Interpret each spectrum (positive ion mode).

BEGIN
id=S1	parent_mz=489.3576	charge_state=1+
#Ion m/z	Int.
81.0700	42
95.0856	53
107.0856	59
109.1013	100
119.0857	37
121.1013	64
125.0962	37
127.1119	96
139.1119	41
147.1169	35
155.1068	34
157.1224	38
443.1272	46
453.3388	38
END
The ion is C30H49O5+. Estimated probability 0.99. tR 334 s.
Peaks: m/z 81.0700 C6H9+; m/z 95.0856 C7H11+; m/z 107.0856 C8H11+; m/z 109.1013 C8H13+; m/z 119.0857 C9H11+; m/z 121.1013 C9H13+; m/z 125.0962 C8H13O+; m/z 127.1119 C8H15O+; m/z 139.1119 C9H15O+; m/z 147.1169 C11H15+; m/z 155.1068 C9H15O2+; m/z 157.1224 C9H17O2+

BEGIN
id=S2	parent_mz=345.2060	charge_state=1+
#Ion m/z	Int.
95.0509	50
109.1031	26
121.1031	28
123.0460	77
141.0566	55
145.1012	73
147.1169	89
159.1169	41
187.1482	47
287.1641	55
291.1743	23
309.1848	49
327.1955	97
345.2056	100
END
The ion is C21H29O4+. Estimated probability 1.00. tR 339 s.
Peaks: m/z 145.1012 C11H13+; m/z 147.1169 C11H15+; m/z 159.1169 C12H15+; m/z 187.1482 C14H19+; m/z 287.1641 C18H23O3+ (C3H6O lost); m/z 291.1743 C21H23O+ (3 H2O lost); m/z 309.1848 C21H25O2+ (2 H2O lost); m/z 327.1955 C21H27O3+ (H2O lost); m/z 345.2056 C21H29O4+ (precursor)

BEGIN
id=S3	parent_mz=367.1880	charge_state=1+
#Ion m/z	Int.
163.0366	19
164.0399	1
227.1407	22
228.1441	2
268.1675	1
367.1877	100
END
C21H28NaO4+; most likely C21H28O4 as [M+Na]+. No structure assigned. Estimated probability 0.90. tR 340 s.
Possible structures for C21H28O4 [M+Na]+ (probability): CC1CC(=O)C2=C(O1)OC1(C)CCC3C(C)(C)C=CC(=O)C3(C)C1C2 (0.16); CC1CC2=C(CC3C(C)(CCC4C(C)(C)C=CC(=O)C43C)O2)C(=O)O1 (0.09); CC(C=O)=CCCC(C)C1=CCC2(C)OC3=C(CC12)C(=O)CCC3O (0.05); something else (0.70)
Peaks: m/z 163.0366 C7H8NaO3+; m/z 227.1407 C14H20NaO+; m/z 367.1877 C21H28NaO4+ (precursor)

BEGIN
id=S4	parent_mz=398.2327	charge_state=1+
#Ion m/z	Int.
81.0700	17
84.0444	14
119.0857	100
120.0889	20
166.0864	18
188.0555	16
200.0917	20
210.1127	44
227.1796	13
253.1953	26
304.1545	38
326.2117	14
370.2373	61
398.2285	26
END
C24H32NO4+; most likely C24H31NO4 as [M+H]+. No structure assigned. Estimated probability 0.91. tR 350 s.
Possible structures for C24H31NO4 [M+H]+ (probability): Altercrasin E, CC=CC1C=C2C=CC3CC(C)CCC3C2(C)C(=O)C12C(=O)NC(C(C)O)C2=O (0.10); CC=CC=CC1C=CC2CC(C)C=CC2C1(C)C(O)=C1C(=O)NC(C(C)O)C1=O (in silico) (0.10); something else (0.80)
Peaks: m/z 81.0700 C6H9+; m/z 84.0444 C4H6NO+; m/z 119.0857 C9H11+; m/z 166.0864 C9H12NO2+; m/z 200.0917 C9H14NO4+; m/z 210.1127 C11H16NO3+; m/z 227.1796 C17H23+; m/z 253.1953 C19H25+; m/z 304.1545 C17H22NO4+ (C7H10 lost); m/z 326.2117 C21H28NO2+ (C3H4O2 lost); m/z 370.2373 C23H32NO3+ (CO lost); m/z 398.2285 C24H32NO4+ (precursor)

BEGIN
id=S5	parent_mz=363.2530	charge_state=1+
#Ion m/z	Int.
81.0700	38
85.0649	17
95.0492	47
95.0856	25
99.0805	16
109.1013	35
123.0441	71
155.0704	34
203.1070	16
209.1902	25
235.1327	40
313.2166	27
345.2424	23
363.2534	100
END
The ion is C22H35O4+. Estimated probability 1.00. tR 349 s.
Peaks: m/z 81.0700 C6H9+; m/z 85.0649 C5H9O+; m/z 95.0492 C6H7O+; m/z 95.0856 C7H11+; m/z 99.0805 C6H11O+; m/z 109.1013 C8H13+; m/z 123.0441 C7H7O2+; m/z 155.0704 C8H11O3+; m/z 203.1070 C13H15O2+; m/z 209.1902 C14H25O+; m/z 235.1327 C14H19O3+; m/z 313.2166 C21H29O2+ (CH6O2 lost); m/z 345.2424 C22H33O3+ (H2O lost); m/z 363.2534 C22H35O4+ (precursor)

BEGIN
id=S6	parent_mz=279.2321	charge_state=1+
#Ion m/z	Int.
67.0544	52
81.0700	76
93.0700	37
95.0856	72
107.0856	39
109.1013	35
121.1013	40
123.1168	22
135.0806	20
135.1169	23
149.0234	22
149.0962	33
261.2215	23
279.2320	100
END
The ion is C18H31O2+. Estimated probability 1.00. tR 344 s.
Peaks: m/z 67.0544 C5H7+; m/z 81.0700 C6H9+; m/z 93.0700 C7H9+; m/z 95.0856 C7H11+; m/z 107.0856 C8H11+; m/z 109.1013 C8H13+; m/z 121.1013 C9H13+; m/z 123.1168 C9H15+; m/z 135.0806 C9H11O+; m/z 135.1169 C10H15+; m/z 149.0962 C10H13O+; m/z 261.2215 C18H29O+ (H2O lost); m/z 279.2320 C18H31O2+ (precursor)

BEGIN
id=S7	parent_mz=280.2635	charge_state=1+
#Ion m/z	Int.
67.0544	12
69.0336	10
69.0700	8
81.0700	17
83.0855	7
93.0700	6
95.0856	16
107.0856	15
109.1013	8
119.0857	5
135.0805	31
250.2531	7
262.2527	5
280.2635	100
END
The ion is C18H34NO+. Estimated probability 0.99. tR 349 s.
Peaks: m/z 67.0544 C5H7+; m/z 69.0336 C4H5O+; m/z 69.0700 C5H9+; m/z 81.0700 C6H9+; m/z 83.0855 C6H11+; m/z 93.0700 C7H9+; m/z 95.0856 C7H11+; m/z 107.0856 C8H11+; m/z 109.1013 C8H13+; m/z 119.0857 C9H11+; m/z 135.0805 C9H11O+; m/z 250.2531 C17H32N+ (CH2O lost); m/z 262.2527 C18H32N+ (H2O lost); m/z 280.2635 C18H34NO+ (precursor)

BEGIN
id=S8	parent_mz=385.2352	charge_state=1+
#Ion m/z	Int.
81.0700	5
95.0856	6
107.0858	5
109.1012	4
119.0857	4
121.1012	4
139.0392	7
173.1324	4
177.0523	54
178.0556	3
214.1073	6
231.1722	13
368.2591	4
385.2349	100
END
C22H34NaO4+; most likely C22H34O4 as [M+Na]+. No structure assigned. Estimated probability 0.97. tR 351 s.
Peaks: m/z 81.0700 C6H9+; m/z 95.0856 C7H11+; m/z 107.0858 C8H11+; m/z 109.1012 C8H13+; m/z 119.0857 C9H11+; m/z 121.1012 C9H13+; m/z 139.0392 C7H7O3+; m/z 173.1324 C13H17+; m/z 177.0523 C8H10NaO3+; m/z 231.1722 C14H24NaO+; m/z 385.2349 C22H34NaO4+ (precursor)

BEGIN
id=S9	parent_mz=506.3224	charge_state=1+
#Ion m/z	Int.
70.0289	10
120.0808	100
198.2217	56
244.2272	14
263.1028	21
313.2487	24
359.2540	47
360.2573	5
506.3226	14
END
C27H44N3O6+; most likely C27H43N3O6 as [M+H]+. No structure assigned. Estimated probability 0.99. tR 338 s.
Peaks: m/z 70.0289 C3H4NO+; m/z 120.0808 C8H10N+; m/z 198.2217 C13H28N+; m/z 244.2272 C14H30NO2+; m/z 263.1028 C13H15N2O4+; m/z 313.2487 C17H33N2O3+; m/z 359.2540 C18H35N2O5+; m/z 506.3226 C27H44N3O6+ (precursor)

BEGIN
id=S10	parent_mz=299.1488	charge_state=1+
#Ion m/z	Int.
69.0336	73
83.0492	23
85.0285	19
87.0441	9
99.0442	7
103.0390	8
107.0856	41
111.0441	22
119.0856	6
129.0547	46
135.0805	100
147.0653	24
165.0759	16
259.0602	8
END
C15H23O6+; most likely C15H22O6 as [M+H]+. No structure assigned. Estimated probability 0.98. tR 345 s.
Possible structures for C15H22O6 [M+H]+ (probability): Cc1ccc(C2OCC(O)C(C(O)C(O)CO)O2)cc1C (0.14); Cc1ccc(C2OC(CO)C(O)C(C(O)CO)O2)cc1C (0.11); Cc1ccc(C2OCC(O)C(C(O)C(O)CO)O2)c(C)c1 (0.05); something else (0.70)
Peaks: m/z 69.0336 C4H5O+; m/z 83.0492 C5H7O+; m/z 85.0285 C4H5O2+; m/z 87.0441 C4H7O2+; m/z 99.0442 C5H7O2+; m/z 103.0390 C4H7O3+; m/z 107.0856 C8H11+; m/z 111.0441 C6H7O2+; m/z 119.0856 C9H11+; m/z 129.0547 C6H9O3+; m/z 135.0805 C9H11O+; m/z 147.0653 C6H11O4+; m/z 165.0759 C6H13O5+

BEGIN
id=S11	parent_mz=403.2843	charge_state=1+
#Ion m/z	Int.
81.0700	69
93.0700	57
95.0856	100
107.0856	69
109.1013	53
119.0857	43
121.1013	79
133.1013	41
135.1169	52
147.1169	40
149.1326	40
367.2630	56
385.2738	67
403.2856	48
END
Formula C25H38O4, ion [M+H]+. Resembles terpestacin (C1=C(C)CCC(O)C(C)=CCC2C(C(C)CO)=C(O)C(=O)C2(C)CC=C(C)CC1) but not peak for peak; possibly an isomer. The spectrum does not separate it from CC1=CCC2(C)C(=O)C(=O)C(=C(C)CO)C2CCC(C)C(O)CCC(C)=CCC1. tR 334 s.
Peaks: m/z 95.0856 C7H11+; m/z 107.0856 C8H11+; m/z 109.1013 C8H13+; m/z 119.0857 C9H11+; m/z 121.1013 C9H13+; m/z 133.1013 C10H13+; m/z 135.1169 C10H15+; m/z 147.1169 C11H15+; m/z 149.1326 C11H17+; m/z 367.2630 C25H35O2+ (2 H2O lost); m/z 385.2738 C25H37O3+ (H2O lost); m/z 403.2856 C25H39O4+ (precursor)

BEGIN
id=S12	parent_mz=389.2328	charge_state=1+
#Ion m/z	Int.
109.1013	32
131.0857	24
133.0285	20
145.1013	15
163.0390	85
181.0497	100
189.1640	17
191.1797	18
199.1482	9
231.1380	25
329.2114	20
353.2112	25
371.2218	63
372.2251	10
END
The ion is C23H33O5+. Estimated probability 1.00. tR 332 s.
Peaks: m/z 109.1013 C8H13+; m/z 131.0857 C10H11+; m/z 133.0285 C8H5O2+; m/z 145.1013 C11H13+; m/z 163.0390 C9H7O3+; m/z 181.0497 C9H9O4+; m/z 189.1640 C14H21+; m/z 191.1797 C14H23+; m/z 199.1482 C15H19+; m/z 231.1380 C15H19O2+; m/z 329.2114 C21H29O3+ (C2H4O2 lost); m/z 353.2112 C23H29O3+ (2 H2O lost); m/z 371.2218 C23H31O4+ (H2O lost)

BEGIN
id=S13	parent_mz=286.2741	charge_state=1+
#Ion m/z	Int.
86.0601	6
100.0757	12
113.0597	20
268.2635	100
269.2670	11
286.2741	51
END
C17H36NO2+; most likely C17H35NO2 as [M+H]+. No structure assigned. Estimated probability 0.93. tR 343 s.
Peaks: m/z 86.0601 C4H8NO+; m/z 100.0757 C5H10NO+; m/z 113.0597 C6H9O2+; m/z 268.2635 C17H34NO+ (H2O lost); m/z 286.2741 C17H36NO2+ (precursor)

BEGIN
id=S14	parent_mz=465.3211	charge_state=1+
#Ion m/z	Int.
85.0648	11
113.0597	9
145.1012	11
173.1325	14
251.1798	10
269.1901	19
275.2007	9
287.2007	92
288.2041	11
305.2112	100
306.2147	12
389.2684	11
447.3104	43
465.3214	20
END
The ion is C27H45O6+. Estimated probability 1.00. tR 330 s.
Peaks: m/z 85.0648 C5H9O+; m/z 113.0597 C6H9O2+; m/z 145.1012 C11H13+; m/z 173.1325 C13H17+; m/z 251.1798 C19H23+; m/z 275.2007 C18H27O2+; m/z 287.2007 C19H27O2+; m/z 305.2112 C19H29O3+; m/z 389.2684 C24H37O4+ (C3H8O2 lost); m/z 447.3104 C27H43O5+ (H2O lost); m/z 465.3214 C27H45O6+ (precursor)

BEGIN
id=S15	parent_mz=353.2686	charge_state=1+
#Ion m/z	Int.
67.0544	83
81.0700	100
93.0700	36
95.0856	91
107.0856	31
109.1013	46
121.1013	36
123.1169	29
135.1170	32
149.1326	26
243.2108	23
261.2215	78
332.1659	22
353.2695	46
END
[M+H]+ of MG 18:3, C21H36O4. Estimated probability 0.93. tR 350 s.
Peaks: m/z 67.0544 C5H7+; m/z 81.0700 C6H9+; m/z 93.0700 C7H9+; m/z 95.0856 C7H11+; m/z 107.0856 C8H11+; m/z 109.1013 C8H13+; m/z 121.1013 C9H13+; m/z 123.1169 C9H15+; m/z 135.1170 C10H15+; m/z 149.1326 C11H17+; m/z 243.2108 C18H27+; m/z 261.2215 C18H29O+ (C3H8O3 lost); m/z 353.2695 C21H37O4+ (precursor)

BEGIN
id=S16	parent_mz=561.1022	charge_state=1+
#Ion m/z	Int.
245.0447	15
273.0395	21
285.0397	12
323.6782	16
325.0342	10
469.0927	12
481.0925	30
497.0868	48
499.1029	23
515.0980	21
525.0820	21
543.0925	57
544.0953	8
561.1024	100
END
C29H21O12+; most likely C29H20O12 as [M+H]+. No structure assigned. Estimated probability 0.97. tR 347 s.
Possible structures for C29H20O12 [M+H]+ (probability): Alternarlactone B, COc1cc(O)c2c(c1)C1=CC(=O)C3(O)Oc4c(O)cc5oc(=O)c6c(O)cc(OC)cc6c5c4C3C1(C)OC2=O (0.13); Verrulactone E, COc1cc(O)c2c(c1)C1=CC(=O)C3(O)c4c(OC)cc(O)c5c(=O)oc6cc(O)c(O)c(c6c45)C3C1(C)OC2=O (0.10); something else (0.77)
Peaks: m/z 245.0447 C13H9O5+; m/z 273.0395 C14H9O6+; m/z 285.0397 C15H9O6+; m/z 325.0342 C17H9O7+; m/z 469.0927 C27H17O8+ (C2H4O4 lost); m/z 481.0925 C28H17O8+ (CH4O4 lost); m/z 497.0868 C28H17O9+ (CH2O2 + H2O lost); m/z 499.1029 C28H19O9+ (CH2O3 lost); m/z 515.0980 C28H19O10+ (CH2O2 lost); m/z 525.0820 C29H17O10+ (2 H2O lost); m/z 543.0925 C29H19O11+ (H2O lost); m/z 561.1024 C29H21O12+ (precursor)

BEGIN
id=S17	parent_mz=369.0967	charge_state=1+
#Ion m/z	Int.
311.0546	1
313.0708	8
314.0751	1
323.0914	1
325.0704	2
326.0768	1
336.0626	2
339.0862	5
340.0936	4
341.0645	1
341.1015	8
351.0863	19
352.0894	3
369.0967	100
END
The ion is C20H17O7+. Likely class: Anthracenes. Estimated probability 1.00. tR 348 s.
Peaks: m/z 311.0546 C17H11O6+ (C3H6O lost); m/z 313.0708 C17H13O6+ (C3H4O lost); m/z 323.0914 C19H15O5+ (CH2O2 lost); m/z 325.0704 C18H13O6+ (C2H4O lost); m/z 339.0862 C19H15O6+ (CH2O lost); m/z 340.0936 C19H16O6+•; m/z 341.0645 C18H13O7+ (C2H4 lost); m/z 341.1015 C19H17O6+ (CO lost); m/z 351.0863 C20H15O6+ (H2O lost); m/z 369.0967 C20H17O7+ (precursor)

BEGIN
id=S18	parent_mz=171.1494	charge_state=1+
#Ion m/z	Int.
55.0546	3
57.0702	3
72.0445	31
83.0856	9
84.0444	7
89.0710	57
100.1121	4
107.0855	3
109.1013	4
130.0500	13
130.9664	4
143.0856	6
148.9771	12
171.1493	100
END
C9H19N2O+; most likely C9H18N2O as [M+H]+. No structure assigned. Estimated probability 0.93. tR 340 s.
Possible structures for C9H18N2O [M+H]+ (probability): 3-Cyclohexyl-1,1-dimethylurea, CN(C)C(=O)NC1CCCCC1 (0.14); something else (0.86)
Peaks: m/z 55.0546 C4H7+; m/z 57.0702 C4H9+; m/z 72.0445 C3H6NO+ (C6H13N lost); m/z 83.0856 C6H11+ (C3H8N2O lost); m/z 84.0444 C4H6NO+ (C5H13N lost); m/z 89.0710 C3H9N2O+ (C6H10 lost); m/z 100.1121 C6H14N+ (C3H5NO lost); m/z 107.0855 C8H11+ (CH8N2O lost); m/z 109.1013 C8H13+ (CH6N2O lost); m/z 171.1493 C9H19N2O+ (precursor)

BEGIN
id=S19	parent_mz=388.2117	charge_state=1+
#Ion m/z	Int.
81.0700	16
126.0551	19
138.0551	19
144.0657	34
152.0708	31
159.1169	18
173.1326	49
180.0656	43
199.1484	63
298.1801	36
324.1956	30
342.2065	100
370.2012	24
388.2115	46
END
The ion is C22H30NO5+. Estimated probability 1.00. tR 341 s.
Peaks: m/z 81.0700 C6H9+; m/z 126.0551 C6H8NO2+; m/z 138.0551 C7H8NO2+; m/z 144.0657 C6H10NO3+; m/z 152.0708 C8H10NO2+; m/z 159.1169 C12H15+; m/z 173.1326 C13H17+; m/z 180.0656 C9H10NO3+; m/z 199.1484 C15H19+; m/z 298.1801 C19H24NO2+ (C3H6O3 lost); m/z 324.1956 C21H26NO2+ (CH2O2 + H2O lost); m/z 342.2065 C21H28NO3+ (CH2O2 lost); m/z 370.2012 C22H28NO4+ (H2O lost); m/z 388.2115 C22H30NO5+ (precursor)

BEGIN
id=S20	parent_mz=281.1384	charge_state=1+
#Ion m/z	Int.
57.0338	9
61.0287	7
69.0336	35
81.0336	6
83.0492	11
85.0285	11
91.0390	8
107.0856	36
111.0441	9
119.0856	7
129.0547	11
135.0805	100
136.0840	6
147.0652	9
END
The ion is C15H21O5+. Estimated probability 1.00. tR 345 s.
Possible structures for C15H22O6 [M+H-H2O]+ (probability): Cc1ccc(C2OC(CO)C(O)C(C(O)CO)O2)cc1C (0.27); Cc1ccc(C2OCC(O)C(C(O)C(O)CO)O2)cc1C (0.09); Cc1ccc(C2OCC(O)C(C(O)C(O)CO)O2)c(C)c1 (0.07); something else (0.57)
Peaks: m/z 57.0338 C3H5O+; m/z 61.0287 C2H5O2+; m/z 69.0336 C4H5O+; m/z 81.0336 C5H5O+; m/z 83.0492 C5H7O+; m/z 85.0285 C4H5O2+; m/z 91.0390 C3H7O3+; m/z 107.0856 C8H11+; m/z 111.0441 C6H7O2+; m/z 119.0856 C9H11+; m/z 129.0547 C6H9O3+; m/z 135.0805 C9H11O+; m/z 147.0652 C6H11O4+

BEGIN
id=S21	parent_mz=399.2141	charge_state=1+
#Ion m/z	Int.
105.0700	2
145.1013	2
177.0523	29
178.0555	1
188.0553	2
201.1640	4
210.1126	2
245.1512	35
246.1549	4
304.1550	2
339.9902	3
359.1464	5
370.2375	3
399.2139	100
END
C22H32NaO5+; most likely C22H32O5 as [M+Na]+. No structure assigned. Estimated probability 0.92. tR 340 s.
Peaks: m/z 105.0700 C8H9+; m/z 145.1013 C11H13+; m/z 177.0523 C8H10NaO3+; m/z 201.1640 C15H21+; m/z 245.1512 C14H22NaO2+; m/z 399.2139 C22H32NaO5+ (precursor)

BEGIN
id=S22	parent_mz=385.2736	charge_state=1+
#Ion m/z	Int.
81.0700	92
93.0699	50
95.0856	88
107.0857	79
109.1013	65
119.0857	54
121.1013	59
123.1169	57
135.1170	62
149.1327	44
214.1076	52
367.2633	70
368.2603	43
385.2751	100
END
The ion is C25H37O3+. Likely class: Prenol lipids. Estimated probability 1.00. tR 348 s.
Peaks: m/z 81.0700 C6H9+; m/z 93.0699 C7H9+; m/z 95.0856 C7H11+; m/z 107.0857 C8H11+; m/z 109.1013 C8H13+; m/z 119.0857 C9H11+; m/z 121.1013 C9H13+; m/z 123.1169 C9H15+; m/z 135.1170 C10H15+; m/z 149.1327 C11H17+; m/z 367.2633 C25H35O2+ (H2O lost); m/z 385.2751 C25H37O3+ (precursor)

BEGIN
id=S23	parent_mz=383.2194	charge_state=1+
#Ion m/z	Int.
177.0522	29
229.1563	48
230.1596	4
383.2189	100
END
C22H32NaO4+; most likely C22H32O4 as [M+Na]+. No structure assigned. Estimated probability 0.99. tR 342 s.
Peaks: m/z 177.0522 C8H10NaO3+; m/z 229.1563 C14H22NaO+; m/z 383.2189 C22H32NaO4+ (precursor)

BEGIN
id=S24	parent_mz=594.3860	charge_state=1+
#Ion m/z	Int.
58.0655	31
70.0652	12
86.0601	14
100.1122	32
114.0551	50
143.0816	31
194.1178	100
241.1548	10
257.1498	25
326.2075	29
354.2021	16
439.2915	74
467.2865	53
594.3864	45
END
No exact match. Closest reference: cyclo[N(Me)Ala-bAla-D-OLeu-Pro-Ile-N(Me)Ile], CCC(C)C1NC(=O)C2CCCN2C(=O)C(CC(C)C)OC(=O)CCNC(=O)C(C)N(C)C(=O)C(C(C)CC)N(C)C1=O ([M+H]+ 608.4018), shifted by -14.0157 (-CH2). That gives C30H51N5O7 ([M+H]+). The formula is firmer than the structure. tR 345 s.
Peaks: m/z 58.0655 C3H8N+; m/z 86.0601 C4H8NO+; m/z 100.1122 C6H14N+; m/z 114.0551 C5H8NO2+; m/z 143.0816 C6H11N2O2+; m/z 194.1178 C11H16NO2+; m/z 257.1498 C12H21N2O4+; m/z 326.2075 C16H28N3O4+; m/z 439.2915 C22H39N4O5+; m/z 467.2865 C23H39N4O6+; m/z 594.3864 C30H52N5O7+ (precursor)

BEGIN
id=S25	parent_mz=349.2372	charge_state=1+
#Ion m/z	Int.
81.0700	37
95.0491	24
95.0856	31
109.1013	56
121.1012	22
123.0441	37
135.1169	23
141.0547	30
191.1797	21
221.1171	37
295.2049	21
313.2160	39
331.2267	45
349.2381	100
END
The ion is C21H33O4+. Estimated probability 1.00. tR 342 s.
Peaks: m/z 81.0700 C6H9+; m/z 95.0491 C6H7O+; m/z 95.0856 C7H11+; m/z 109.1013 C8H13+; m/z 121.1012 C9H13+; m/z 123.0441 C7H7O2+; m/z 135.1169 C10H15+; m/z 141.0547 C7H9O3+; m/z 191.1797 C14H23+; m/z 221.1171 C13H17O3+; m/z 295.2049 C21H27O+ (3 H2O lost); m/z 313.2160 C21H29O2+ (2 H2O lost); m/z 331.2267 C21H31O3+ (H2O lost); m/z 349.2381 C21H33O4+ (precursor)

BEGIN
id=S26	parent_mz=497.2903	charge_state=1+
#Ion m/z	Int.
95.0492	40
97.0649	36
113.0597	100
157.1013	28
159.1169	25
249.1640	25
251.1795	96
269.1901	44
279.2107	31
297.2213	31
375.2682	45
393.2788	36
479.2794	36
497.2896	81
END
The ion is C30H41O6+. Estimated probability 0.98. tR 340 s.
Peaks: m/z 95.0492 C6H7O+; m/z 97.0649 C6H9O+; m/z 113.0597 C6H9O2+; m/z 157.1013 C12H13+; m/z 159.1169 C12H15+; m/z 249.1640 C19H21+; m/z 251.1795 C19H23+; m/z 269.1901 C19H25O+; m/z 279.2107 C21H27+; m/z 297.2213 C21H29O+; m/z 375.2682 C27H35O+; m/z 393.2788 C27H37O2+; m/z 479.2794 C30H39O5+ (H2O lost); m/z 497.2896 C30H41O6+ (precursor)

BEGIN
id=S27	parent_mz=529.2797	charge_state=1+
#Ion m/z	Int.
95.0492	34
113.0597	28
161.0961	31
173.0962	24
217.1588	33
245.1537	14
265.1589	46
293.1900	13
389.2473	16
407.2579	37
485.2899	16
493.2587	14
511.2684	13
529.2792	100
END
The ion is C30H41O8+. Estimated probability 0.96. tR 339 s.
Peaks: m/z 95.0492 C6H7O+; m/z 113.0597 C6H9O2+; m/z 161.0961 C11H13O+; m/z 173.0962 C12H13O+; m/z 217.1588 C15H21O+; m/z 245.1537 C16H21O2+; m/z 265.1589 C19H21O+; m/z 293.1900 C21H25O+; m/z 389.2473 C27H33O2+; m/z 407.2579 C27H35O3+; m/z 485.2899 C29H41O6+ (CO2 lost); m/z 493.2587 C30H37O6+ (2 H2O lost); m/z 511.2684 C30H39O7+ (H2O lost); m/z 529.2792 C30H41O8+ (precursor)

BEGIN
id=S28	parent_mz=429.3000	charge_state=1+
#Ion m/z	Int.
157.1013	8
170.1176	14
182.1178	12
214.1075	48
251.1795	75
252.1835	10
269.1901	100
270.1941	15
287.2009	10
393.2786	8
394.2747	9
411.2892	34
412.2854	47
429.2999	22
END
C27H41O4+; most likely C27H40O4 as [M+H]+. No structure assigned. Estimated probability 0.94. tR 352 s.
Possible structures for C27H40O4 [M+H]+ (probability): CC1C2C(CC3C4CCC5=CC(=O)CCC5(C)C4CCC32C)OC12CCC(C)(CO)O2 (in silico) (0.06); CC1C2C(CC3C4CC=C5CC(=O)CCC5(C)C4CCC32C)OC12CCC(C)(O)CO2 (0.04); CC(CCC1OC2CC3C4CCC5=CC(=O)CCC5(C)C4CCC3(C)C2C1C)C(=O)O (0.04); something else (0.86)
Peaks: m/z 157.1013 C12H13+; m/z 251.1795 C19H23+; m/z 269.1901 C19H25O+; m/z 287.2009 C19H27O2+; m/z 393.2786 C27H37O2+ (2 H2O lost); m/z 411.2892 C27H39O3+ (H2O lost); m/z 429.2999 C27H41O4+ (precursor)

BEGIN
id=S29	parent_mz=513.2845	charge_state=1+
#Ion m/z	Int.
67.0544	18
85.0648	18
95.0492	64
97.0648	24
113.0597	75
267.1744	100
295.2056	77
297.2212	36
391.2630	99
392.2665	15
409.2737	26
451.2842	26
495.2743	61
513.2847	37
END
The ion is C30H41O7+. Estimated probability 0.97. tR 345 s.
Peaks: m/z 67.0544 C5H7+; m/z 85.0648 C5H9O+; m/z 95.0492 C6H7O+; m/z 97.0648 C6H9O+; m/z 113.0597 C6H9O2+; m/z 267.1744 C19H23O+; m/z 295.2056 C21H27O+; m/z 297.2212 C21H29O+; m/z 391.2630 C27H35O2+; m/z 409.2737 C27H37O3+; m/z 451.2842 C29H39O4+ (CH2O3 lost); m/z 495.2743 C30H39O6+ (H2O lost); m/z 513.2847 C30H41O7+ (precursor)

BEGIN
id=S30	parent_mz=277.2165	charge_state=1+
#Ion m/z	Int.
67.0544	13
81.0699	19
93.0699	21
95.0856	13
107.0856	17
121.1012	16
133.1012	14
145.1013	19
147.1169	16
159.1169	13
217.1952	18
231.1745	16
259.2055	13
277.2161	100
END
The ion is C18H29O2+. Estimated probability 1.00. tR 333 s.
Peaks: m/z 67.0544 C5H7+; m/z 81.0699 C6H9+; m/z 93.0699 C7H9+; m/z 95.0856 C7H11+; m/z 107.0856 C8H11+; m/z 121.1012 C9H13+; m/z 133.1012 C10H13+; m/z 145.1013 C11H13+; m/z 147.1169 C11H15+; m/z 159.1169 C12H15+; m/z 217.1952 C16H25+ (C2H4O2 lost); m/z 231.1745 C16H23O+ (C2H6O lost); m/z 259.2055 C18H27O+ (H2O lost); m/z 277.2161 C18H29O2+ (precursor)

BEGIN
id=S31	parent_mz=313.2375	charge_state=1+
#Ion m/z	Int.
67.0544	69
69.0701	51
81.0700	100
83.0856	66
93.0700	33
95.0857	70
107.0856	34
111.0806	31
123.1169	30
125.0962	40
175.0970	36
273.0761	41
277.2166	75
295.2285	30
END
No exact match. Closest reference: FA 18:2;O ([M+H]+ 297.2424), shifted by +15.9949 (+O). Likely C18H32O4, observed as [M+H]+. The scaffold is a hypothesis. tR 350 s.
Peaks: m/z 67.0544 C5H7+; m/z 69.0701 C5H9+; m/z 81.0700 C6H9+; m/z 83.0856 C6H11+; m/z 93.0700 C7H9+; m/z 95.0857 C7H11+; m/z 107.0856 C8H11+; m/z 111.0806 C7H11O+; m/z 123.1169 C9H15+; m/z 125.0962 C8H13O+; m/z 277.2166 C18H29O2+ (2 H2O lost)

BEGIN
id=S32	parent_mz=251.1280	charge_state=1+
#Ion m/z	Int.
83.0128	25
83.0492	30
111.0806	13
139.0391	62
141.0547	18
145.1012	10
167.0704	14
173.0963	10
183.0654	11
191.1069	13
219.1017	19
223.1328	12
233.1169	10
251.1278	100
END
C14H19O4+; most likely C14H18O4 as [M+H]+. No structure assigned. Likely class: Pyrans. Estimated probability 0.88. tR 329 s.
Possible structures (probability): CC=C(C)C1OC1(C)c1cc(OC)c(C)c(=O)o1 as [M+H]+ (in silico) (0.09); COc1cc(C(C)(O)C=C(C)C(C)O)oc(=O)c1C as [M+H-H2O]+ (0.03); something else (0.88)
Peaks: m/z 83.0128 C4H3O2+; m/z 83.0492 C5H7O+; m/z 111.0806 C7H11O+; m/z 139.0391 C7H7O3+; m/z 141.0547 C7H9O3+; m/z 145.1012 C11H13+; m/z 167.0704 C9H11O3+ (C5H8O lost); m/z 173.0963 C12H13O+ (C2H6O3 lost); m/z 183.0654 C9H11O4+ (C5H8 lost); m/z 191.1069 C12H15O2+ (C2H4O2 lost); m/z 219.1017 C13H15O3+ (CH4O lost); m/z 223.1328 C13H19O3+ (CO lost); m/z 233.1169 C14H17O3+ (H2O lost); m/z 251.1278 C14H19O4+ (precursor)

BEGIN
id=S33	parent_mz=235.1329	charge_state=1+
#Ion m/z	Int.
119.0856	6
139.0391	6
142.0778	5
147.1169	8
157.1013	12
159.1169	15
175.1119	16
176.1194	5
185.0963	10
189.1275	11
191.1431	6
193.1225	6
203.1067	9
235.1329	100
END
The ion is C14H19O3+. Estimated probability 1.00. tR 346 s.
Peaks: m/z 119.0856 C9H11+; m/z 139.0391 C7H7O3+ (C7H12 lost); m/z 142.0778 C11H10+•; m/z 147.1169 C11H15+ (C3H4O3 lost); m/z 157.1013 C12H13+ (C2H6O3 lost); m/z 159.1169 C12H15+ (C2H4O3 lost); m/z 175.1119 C12H15O+ (C2H4O2 lost); m/z 176.1194 C12H16O+•; m/z 185.0963 C13H13O+ (CH6O2 lost); m/z 189.1275 C13H17O+ (CH2O2 lost); m/z 191.1431 C13H19O+ (CO2 lost); m/z 193.1225 C12H17O2+ (C2H2O lost); m/z 203.1067 C13H15O2+ (CH4O lost); m/z 235.1329 C14H19O3+ (precursor)

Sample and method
Organism or sample type: Alternaria
Mass spectrometer: Q Exactive
Extract: ethyl acetate
Method: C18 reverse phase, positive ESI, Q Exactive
Time: 3 weeks
Material: fungal culture extract
Title: Chemical and Genetic Fungal Diversity
Accession: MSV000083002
